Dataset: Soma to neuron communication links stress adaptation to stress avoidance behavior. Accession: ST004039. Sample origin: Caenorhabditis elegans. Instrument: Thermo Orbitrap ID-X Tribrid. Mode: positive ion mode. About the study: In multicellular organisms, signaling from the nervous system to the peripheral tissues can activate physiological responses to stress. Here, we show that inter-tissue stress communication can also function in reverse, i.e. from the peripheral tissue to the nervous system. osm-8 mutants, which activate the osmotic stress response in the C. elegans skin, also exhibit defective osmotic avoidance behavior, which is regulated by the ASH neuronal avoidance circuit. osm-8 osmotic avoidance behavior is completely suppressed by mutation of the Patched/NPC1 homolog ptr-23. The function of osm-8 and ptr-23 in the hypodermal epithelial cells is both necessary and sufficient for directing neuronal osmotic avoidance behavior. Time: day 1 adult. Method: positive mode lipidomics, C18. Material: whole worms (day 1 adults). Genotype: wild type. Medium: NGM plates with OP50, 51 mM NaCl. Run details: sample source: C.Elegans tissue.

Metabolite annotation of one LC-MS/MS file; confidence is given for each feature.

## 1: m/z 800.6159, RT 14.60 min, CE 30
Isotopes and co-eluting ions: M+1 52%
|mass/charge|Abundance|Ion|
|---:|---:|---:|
|184.073|100|C5H15NO4P+|
Best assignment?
Likely formula C45H86NO8P ([M+H]+, ion C45H87NO8P+). Likely class: Glycerophospholipids. Estimated probability 0.98.

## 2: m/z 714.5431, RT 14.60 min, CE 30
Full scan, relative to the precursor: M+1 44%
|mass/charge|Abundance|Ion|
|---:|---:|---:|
|323.258|100|C20H35O3+|
|337.274|43|C21H37O3+|
|392.292|20|C20H43NO4P+|
|109.101|10|C8H13+|
|95.085|10|C7H11+|
|81.070|8|C6H9+|
|378.280|6||
|294.315|5|C20H40N+|
|307.299|5|C21H39O+|
|324.259|5||
|107.085|5|C8H11+|
|121.101|5|C9H13+|
|133.102|5||
|83.085|5|C6H11+|
|97.101|4|C7H13+|
|93.070|4||
|280.298|4||
|123.117|3||
Best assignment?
Likely formula C40H76NO7P ([M+H]+, ion C40H77NO7P+). Likely class: Glycerophospholipids. Estimated probability 0.99.

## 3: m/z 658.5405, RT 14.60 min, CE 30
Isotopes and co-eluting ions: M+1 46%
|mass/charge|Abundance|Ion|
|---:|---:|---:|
|339.289|100|C21H39O3+|
|89.060|59||
|133.086|53||
|113.060|41|C6H9O2+|
|267.211|25||
|95.085|21|C7H11+|
|177.112|21||
|109.101|18|C8H13+|
|121.101|17|C9H13+|
|172.883|16||
|133.100|15||
|95.117|13||
Best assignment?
Likely formula C41H68O5 ([M+NH4]+, ion C41H72NO5+). Estimated probability 0.92.

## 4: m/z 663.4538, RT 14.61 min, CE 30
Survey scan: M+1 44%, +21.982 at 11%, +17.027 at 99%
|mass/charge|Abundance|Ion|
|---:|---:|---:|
|495.266|100|C30H40O4P+|
|551.328|54|C34H48O4P+|
|439.203|26|C26H32O4P+|
|607.392|22|C38H56O4P+ (loss of C4H8)|
|496.268|8||
|552.332|4||
|663.460|4||
|383.139|3|C22H24O4P+|
Best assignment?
Putatively Tris(2,4-di-tert-butylphenyl)phosphate (C42H63O4P, [M+H]+): CC(C)(C)c1ccc(OP(=O)(Oc2ccc(C(C)(C)C)cc2C(C)(C)C)Oc2ccc(C(C)(C)C)cc2C(C)(C)C)c(C(C)(C)C)c1 No standard was run, so an isomer is possible.

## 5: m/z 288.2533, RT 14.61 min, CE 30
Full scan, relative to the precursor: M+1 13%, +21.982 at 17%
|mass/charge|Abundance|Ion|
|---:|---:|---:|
|106.086|100|C4H12NO2+|
|88.075|49|C4H10NO+|
|227.200|19|C14H27O2+ (loss of C2H7NO)|
|288.255|17|C16H34NO3+ precursor|
|119.049|12||
|208.828|11||
|113.035|10||
Which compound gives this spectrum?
[M+H]+ of C16H33NO3: Lauryl diethanolamide, CCCCCCCCCCCC(=O)N(CCO)CCO, or an isomer much like it. Likely class: Fatty Acyls. Estimated probability 0.98.
Possible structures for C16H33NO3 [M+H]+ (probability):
  Lauryl diethanolamide, CCCCCCCCCCCC(=O)N(CCO)CCO: 0.16
  other: 0.84

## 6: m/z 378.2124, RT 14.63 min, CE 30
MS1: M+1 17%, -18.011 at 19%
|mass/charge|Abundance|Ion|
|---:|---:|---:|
|99.044|100|C5H7O2+|
|97.065|98|C6H9O+|
|113.060|52|C6H9O2+|
|57.033|51|C3H5O+|
|123.080|49|C8H11O+|
|101.059|43|C5H9O2+|
|115.075|37|C6H11O2+|
|59.060|37||
|88.112|32||
|111.080|31|C7H11O+|
|71.049|28|C4H7O+|
|85.065|28|C5H9O+|
|131.070|27|C6H11O3+|
|59.049|27|C3H7O+|
|74.096|25||
|141.091|25|C8H13O2+|
|55.054|24|C4H7+|
|95.085|23|C7H11+|
Annotation?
Ion formula C17H32NO8+; adduct and structure open. Estimated probability 0.91.

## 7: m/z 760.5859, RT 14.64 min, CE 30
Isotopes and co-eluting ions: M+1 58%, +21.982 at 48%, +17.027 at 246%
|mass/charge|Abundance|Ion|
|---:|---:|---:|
|184.073|100|C5H15NO4P+|
|591.538|52|C41H69NO+•|
|95.085|17|C7H11+|
|422.680|12||
|225.942|11||
|188.790|11||
|170.058|10|C4H13NO4P+|
|161.836|10||
What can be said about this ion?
[M+H]+ of PC 34:1, C42H82NO8P (rule-based lipid annotation).

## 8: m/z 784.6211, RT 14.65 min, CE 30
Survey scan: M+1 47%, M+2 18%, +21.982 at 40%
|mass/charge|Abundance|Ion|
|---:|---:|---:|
|184.073|100|C5H15NO4P+|
|146.982|5||
|601.521|4||
|86.096|3||
What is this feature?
Likely formula C45H86NO7P ([M+H]+, ion C45H87NO7P+). Likely class: Glycerophospholipids. Estimated probability 0.93.

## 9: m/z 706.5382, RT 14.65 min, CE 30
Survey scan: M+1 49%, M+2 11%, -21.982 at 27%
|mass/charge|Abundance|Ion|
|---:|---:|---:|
|565.519|100|C36H69O4+|
|95.085|11|C7H11+|
|566.522|9||
|607.391|7||
|495.264|6||
|85.101|6|C6H13+|
|83.085|5|C6H11+|
|109.101|5|C8H13+|
|123.116|4||
|97.101|4||
|551.327|4||
|302.778|4||
What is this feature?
Level 3: PE 33:0 | C38H76NO8P | [M+H]+.

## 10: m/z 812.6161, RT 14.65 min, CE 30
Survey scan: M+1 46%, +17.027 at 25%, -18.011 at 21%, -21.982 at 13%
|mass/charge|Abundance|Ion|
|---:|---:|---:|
|184.073|100|C5H15NO4P+|
Which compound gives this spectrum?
PC 38:3, C46H86NO8P, [M+H]+; phosphatidylcholine by its class-specific fragments.

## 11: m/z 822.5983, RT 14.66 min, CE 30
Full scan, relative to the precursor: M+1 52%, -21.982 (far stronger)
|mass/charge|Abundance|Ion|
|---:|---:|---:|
|146.982|100|C2H5NaO4P+|
|639.532|66||
|763.526|36|C42H77NaO8P+ (loss of C3H9N)|
|617.550|35|C40H73O4+|
|822.597|26|C45H86NNaO8P+ precursor|
|86.096|20|C5H12N+|
|640.537|9||
|764.532|5||
|184.072|4||
|95.085|4||
Annotation?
Ion formula probably C45H86NNaO8P+.

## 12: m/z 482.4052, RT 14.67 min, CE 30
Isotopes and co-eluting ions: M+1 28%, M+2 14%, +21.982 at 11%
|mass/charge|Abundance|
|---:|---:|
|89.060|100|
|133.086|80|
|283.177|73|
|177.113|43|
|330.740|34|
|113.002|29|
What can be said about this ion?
Likely formula C25H52O7 ([M+NH4]+, ion C25H56NO7+). Likely class: Organooxygen compounds. Estimated probability 0.91.
Possible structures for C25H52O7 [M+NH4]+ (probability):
  CCCCCCCCCCCCCOCCOCCOCCOCCOCCOCCO: 0.28
  CCCCCCCCCCCC(C)OCCOCCOCCOCCOCCOCCO (in silico): 0.06
  other: 0.66

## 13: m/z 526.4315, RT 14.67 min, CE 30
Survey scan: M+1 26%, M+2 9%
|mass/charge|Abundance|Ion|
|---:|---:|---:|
|89.060|100||
|133.086|96||
|327.201|40|C14H31O8+|
|177.113|20||
|102.127|20||
|126.858|18||
|89.041|18||
|294.687|17||
|200.867|17||
Best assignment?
Likely formula C27H56O8 ([M+NH4]+, ion C27H60NO8+). Estimated probability 0.95.
Possible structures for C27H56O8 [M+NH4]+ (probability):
  CCCCCCCCCCCCCOCCOCCOCCOCCOCCOCCOCCO: 0.19
  CCCCCCCCCCCC(C)OCCOCCOCCOCCOCCOCCOCCO (in silico): 0.10
  other: 0.71

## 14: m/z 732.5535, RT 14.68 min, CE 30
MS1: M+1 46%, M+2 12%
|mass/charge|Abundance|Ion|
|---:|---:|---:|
|591.534|100|C38H71O4+|
|592.538|12||
|95.085|10|C7H11+|
|109.101|7|C8H13+|
|97.101|6|C7H13+|
|81.070|6|C6H9+|
|265.252|6|C18H33O+|
|83.085|6|C6H11+|
|123.117|4||
|308.294|3||
What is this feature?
Level 3: PE 35:1 | C40H78NO8P | [M+H]+. Sum composition; the individual chains are not resolved.

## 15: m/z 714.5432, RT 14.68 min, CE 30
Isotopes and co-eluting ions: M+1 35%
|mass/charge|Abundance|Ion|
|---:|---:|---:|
|575.540|100|C38H71O3+|
|97.101|47|C7H13+|
|83.086|37|C6H11+|
|111.117|30|C8H15+|
|95.086|16|C7H11+|
|177.113|13||
|123.116|12|C9H15+|
|81.070|11|C6H9+|
|576.538|11||
|382.772|10||
Which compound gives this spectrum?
Ion formula probably C40H77NO7P+. This ion alone may not settle the call. Estimated probability 0.83.

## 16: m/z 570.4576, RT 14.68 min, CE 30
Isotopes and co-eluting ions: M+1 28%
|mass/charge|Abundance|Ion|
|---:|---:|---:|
|89.060|100|C4H9O2+|
|133.086|89|C6H13O3+|
|177.112|36|C8H17O4+|
|62.056|23||
|234.146|22||
|235.121|21||
|335.734|18||
Best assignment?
Likely formula C29H60O9 ([M+NH4]+, ion C29H64NO9+). Likely class: Organooxygen compounds. Estimated probability 0.91.
Possible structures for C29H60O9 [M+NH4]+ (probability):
  CCCCCCCCCCCC(C)OCCOCCOCCOCCOCCOCCOCCOCCO: 0.26
  CCCCCCCCCCCCCOCCOCCOCCOCCOCCOCCOCCOCCO: 0.14
  CCCCCCCCCCC(CC)OCCOCCOCCOCCOCCOCCOCCOCCO (in silico): 0.04
  CCCCCCC(CCCCCC)OCCOCCOCCOCCOCCOCCOCCOCCO (in silico): 0.03
  other: 0.53

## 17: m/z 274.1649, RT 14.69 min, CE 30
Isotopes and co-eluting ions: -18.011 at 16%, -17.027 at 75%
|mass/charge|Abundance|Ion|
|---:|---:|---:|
|239.127|100|C13H19O4+ (loss of H2O + NH3)|
|193.123|48|C12H17O2+ (loss of CH7NO3)|
|211.132|42|C12H19O3+ (loss of CH5NO2)|
What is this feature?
Ion formula C13H24NO5+; adduct and structure open. Estimated probability 0.93.

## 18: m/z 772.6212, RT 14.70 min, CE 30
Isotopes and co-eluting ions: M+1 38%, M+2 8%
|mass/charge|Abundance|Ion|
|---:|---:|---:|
|184.073|100|C5H15NO4P+|
Annotation?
Lipid: PC O-36:2 (C44H86NO7P, [M+H]+).

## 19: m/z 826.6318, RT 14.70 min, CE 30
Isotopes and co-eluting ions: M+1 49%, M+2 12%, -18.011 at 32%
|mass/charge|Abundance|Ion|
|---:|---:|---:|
|184.073|100|C5H15NO4P+|
Which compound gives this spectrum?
Likely formula C47H88NO8P ([M+H]+, ion C47H89NO8P+). Estimated probability 0.99.

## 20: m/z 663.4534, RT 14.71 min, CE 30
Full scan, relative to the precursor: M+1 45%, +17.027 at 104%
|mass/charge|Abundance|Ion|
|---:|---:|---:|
|495.266|100|C30H40O4P+|
|551.328|54|C34H48O4P+|
|439.203|25|C26H32O4P+|
|607.390|16|C38H56O4P+ (loss of C4H8)|
|496.271|6||
|552.331|5||
|663.455|5|C42H64O4P+ precursor|
|383.138|3||
Which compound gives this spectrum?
Putatively Tris(2,4-di-tert-butylphenyl)phosphate (C42H63O4P, [M+H]+): CC(C)(C)c1ccc(OP(=O)(Oc2ccc(C(C)(C)C)cc2C(C)(C)C)Oc2ccc(C(C)(C)C)cc2C(C)(C)C)c(C(C)(C)C)c1. Class: Organic acids and derivatives > Organic phosphoric acids and derivatives.

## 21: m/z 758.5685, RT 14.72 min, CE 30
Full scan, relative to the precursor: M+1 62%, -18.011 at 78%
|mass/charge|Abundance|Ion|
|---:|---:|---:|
|617.550|100|C40H73O4+|
|184.073|64|C5H15NO4P+|
|176.902|19||
|503.835|18||
Best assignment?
Ion formula C42H81NO8P+; adduct and structure open. Estimated probability 0.97.

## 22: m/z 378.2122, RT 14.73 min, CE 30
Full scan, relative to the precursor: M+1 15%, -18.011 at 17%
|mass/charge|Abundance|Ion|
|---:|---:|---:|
|99.044|100|C5H7O2+|
|97.065|81|C6H9O+|
|113.059|51|C6H9O2+|
|57.033|48|C3H5O+|
|115.075|43|C6H11O2+|
|123.080|37|C8H11O+|
|101.060|35|C5H9O2+|
|71.049|34|C4H7O+|
|131.070|32|C6H11O3+|
|59.049|30|C3H7O+|
|85.065|30|C5H9O+|
|55.054|29|C4H7+|
|88.112|24||
|141.091|23|C8H13O2+|
|111.081|22|C7H11O+|
|73.065|21|C4H9O+|
|95.085|17|C7H11+|
|87.044|16|C4H7O2+|
Which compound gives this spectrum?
Ion formula C17H32NO8+; adduct and structure open. Estimated probability 0.91.

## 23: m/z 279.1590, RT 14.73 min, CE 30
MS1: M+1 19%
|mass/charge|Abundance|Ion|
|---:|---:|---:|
|149.023|100|C8H5O3+|
|60.885|10||
|58.952|9||
Annotation?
Ion formula C16H23O4+; adduct and structure open. Estimated probability 0.96.
Possible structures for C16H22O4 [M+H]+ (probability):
  Dibutyl phthalate, CCCCOC(=O)c1ccccc1C(=O)OCCCC: 0.26
  Diisobutyl phthalate, CC(C)COC(=O)c1ccccc1C(=O)OCC(C)C: 0.05
  Octyl hydrogen phthalate, CCCCCCCCOC(=O)c1ccccc1C(=O)O: 0.05
  other: 0.64

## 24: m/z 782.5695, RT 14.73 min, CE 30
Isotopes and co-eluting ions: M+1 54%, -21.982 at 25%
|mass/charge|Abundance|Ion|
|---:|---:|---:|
|642.555|100|C42H74O4+•|
|184.073|31|C5H15NO4P+|
|641.556|14||
|95.086|9|C7H11+|
|109.101|7|C8H13+|
|262.818|6||
|643.553|6||
Annotation?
Ion formula C44H81NO8P+; adduct and structure open. Likely class: Glycerophospholipids. Estimated probability 0.97.

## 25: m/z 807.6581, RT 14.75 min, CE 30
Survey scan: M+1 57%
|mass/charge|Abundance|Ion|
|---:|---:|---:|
|184.073|100|C5H15NO4P+|
|86.096|3||
Best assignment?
Ion formula C44H92N2O8P+; adduct and structure open. Likely class: Glycerophospholipids. Estimated probability 1.00.

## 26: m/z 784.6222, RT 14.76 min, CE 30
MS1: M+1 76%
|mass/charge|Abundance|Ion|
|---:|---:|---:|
|184.073|100|C5H15NO4P+|
|643.560|11||
|86.096|4|C5H12N+|
|102.963|3||
Identity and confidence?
Likely formula C45H86NO7P ([M+H]+, ion C45H87NO7P+). Likely class: Glycerophospholipids. Estimated probability 0.93.

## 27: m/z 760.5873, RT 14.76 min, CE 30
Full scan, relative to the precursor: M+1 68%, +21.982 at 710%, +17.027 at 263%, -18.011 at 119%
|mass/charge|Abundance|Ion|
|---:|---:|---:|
|591.532|100|C38H71O4+|
|184.073|86|C5H15NO4P+|
|619.556|21||
|170.057|17|C4H13NO4P+|
|95.086|15|C7H11+|
|102.916|13||
|110.844|12||
Which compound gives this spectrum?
phosphatidylcholine; PC 34:1; C42H82NO8P; [M+H]+.

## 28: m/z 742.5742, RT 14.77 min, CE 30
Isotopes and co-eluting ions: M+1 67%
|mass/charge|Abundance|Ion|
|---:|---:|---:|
|601.555|100|C40H73O3+|
|97.101|44|C7H13+|
|83.086|32|C6H11+|
|95.085|26|C7H11+|
|111.117|26|C8H15+|
|85.101|22|C6H13+|
|383.786|16||
Best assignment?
Ion formula C42H81NO7P+; adduct and structure open. Likely class: Glycerophospholipids. Estimated probability 0.97.

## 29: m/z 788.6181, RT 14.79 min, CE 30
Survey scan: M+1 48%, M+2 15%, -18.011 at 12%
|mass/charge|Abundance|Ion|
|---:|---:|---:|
|184.073|100|C5H15NO4P+|
|185.077|10||
|184.052|3||
Identity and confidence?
Level 3: PC 36:1 | C44H86NO8P | [M+H]+. Only the total of carbons and double bonds is known.
